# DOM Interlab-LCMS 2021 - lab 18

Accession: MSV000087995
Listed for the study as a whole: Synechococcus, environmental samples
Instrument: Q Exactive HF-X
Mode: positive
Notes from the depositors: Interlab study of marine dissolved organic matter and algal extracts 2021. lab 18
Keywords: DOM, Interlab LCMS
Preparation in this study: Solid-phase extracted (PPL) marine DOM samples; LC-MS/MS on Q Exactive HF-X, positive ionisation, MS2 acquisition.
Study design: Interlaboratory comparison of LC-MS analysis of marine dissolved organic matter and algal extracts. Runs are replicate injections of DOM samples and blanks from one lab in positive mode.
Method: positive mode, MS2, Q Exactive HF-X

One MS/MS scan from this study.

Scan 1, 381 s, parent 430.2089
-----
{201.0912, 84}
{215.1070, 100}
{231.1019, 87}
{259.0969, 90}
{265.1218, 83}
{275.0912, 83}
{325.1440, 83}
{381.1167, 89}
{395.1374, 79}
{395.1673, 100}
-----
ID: Unassigned.
